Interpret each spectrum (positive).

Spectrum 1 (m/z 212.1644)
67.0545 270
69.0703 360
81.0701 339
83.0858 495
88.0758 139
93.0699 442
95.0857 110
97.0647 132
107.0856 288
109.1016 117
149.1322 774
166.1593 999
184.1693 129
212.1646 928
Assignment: Level 3: related to the [M+H-H2O]+ ion of Dodecanedioic acid, O=C(O)CCCCCCCCCCC(=O)O, with +HN -O (-0.9840 Da). Ion formula C12H22NO2+. Treat the relationship as a lead only. Retention 4.0 min.
Peaks: m/z 67.0545 C5H7+ | m/z 69.0703 C5H9+ | m/z 81.0701 C6H9+ | m/z 83.0858 C6H11+ | m/z 88.0758 C4H10NO+ | m/z 93.0699 C7H9+ | m/z 95.0857 C7H11+ | m/z 97.0647 C6H9O+ | m/z 107.0856 C8H11+ | m/z 109.1016 C8H13+ | m/z 149.1322 C11H17+ loss of CH5NO2 | m/z 166.1593 C11H20N+ loss of CH2O2 | m/z 212.1646 C12H22NO2+ precursor

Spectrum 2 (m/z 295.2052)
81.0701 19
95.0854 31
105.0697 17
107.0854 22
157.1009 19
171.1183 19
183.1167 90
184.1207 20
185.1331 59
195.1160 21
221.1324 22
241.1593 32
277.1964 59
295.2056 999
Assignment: Best ion formula, uncertain: C21H27O+. Estimated probability 0.89. Retention 4.2 min.
Peaks: m/z 81.0701 C6H9+ | m/z 95.0854 C7H11+ | m/z 105.0697 C8H9+ | m/z 107.0854 C8H11+ | m/z 157.1009 C12H13+ | m/z 183.1167 C14H15+ | m/z 185.1331 C14H17+ | m/z 221.1324 C17H17+ loss of C4H10O | m/z 241.1593 C17H21O+ loss of C4H6 | m/z 277.1964 C21H25+ loss of H2O | m/z 295.2056 C21H27O+ precursor

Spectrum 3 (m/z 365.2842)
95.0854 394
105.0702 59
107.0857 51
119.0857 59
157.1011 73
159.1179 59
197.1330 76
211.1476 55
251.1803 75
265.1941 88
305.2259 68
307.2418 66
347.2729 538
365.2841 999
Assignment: Best ion formula, uncertain: C26H37O+. Estimated probability 0.88. Retention 4.5 min.
Peaks: m/z 95.0854 C7H11+ | m/z 105.0702 C8H9+ | m/z 107.0857 C8H11+ | m/z 119.0857 C9H11+ | m/z 157.1011 C12H13+ | m/z 159.1179 C12H15+ | m/z 197.1330 C15H17+ | m/z 211.1476 C16H19+ | m/z 251.1803 C19H23+ | m/z 305.2259 C23H29+ loss of C3H8O | m/z 307.2418 C23H31+ loss of C3H6O | m/z 347.2729 C26H35+ loss of H2O | m/z 365.2841 C26H37O+ precursor

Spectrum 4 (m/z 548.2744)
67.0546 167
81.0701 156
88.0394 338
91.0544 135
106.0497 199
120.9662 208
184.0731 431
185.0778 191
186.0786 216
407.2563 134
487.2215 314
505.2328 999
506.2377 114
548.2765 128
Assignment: Composition C27H44NNaO7P+; not identified further. Class: Glycerophospholipids. Estimated probability 0.94. Retention 6.0 min.
Peaks: m/z 67.0546 C5H7+ | m/z 81.0701 C6H9+ | m/z 88.0394 C3H6NO2+ | m/z 91.0544 C7H7+ | m/z 106.0497 C3H8NO3+ | m/z 487.2215 C25H37NaO6P+ loss of C2H7NO | m/z 505.2328 C25H39NaO7P+ loss of C2H5N | m/z 548.2765 C27H44NNaO7P+ precursor

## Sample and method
Source: Mus musculus
Mass spectrometer: Q Exactive
Method: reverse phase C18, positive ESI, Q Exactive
Extract: methanol-water (1:1)
Project: ABX 3D Mouse Plates 1-16
MassIVE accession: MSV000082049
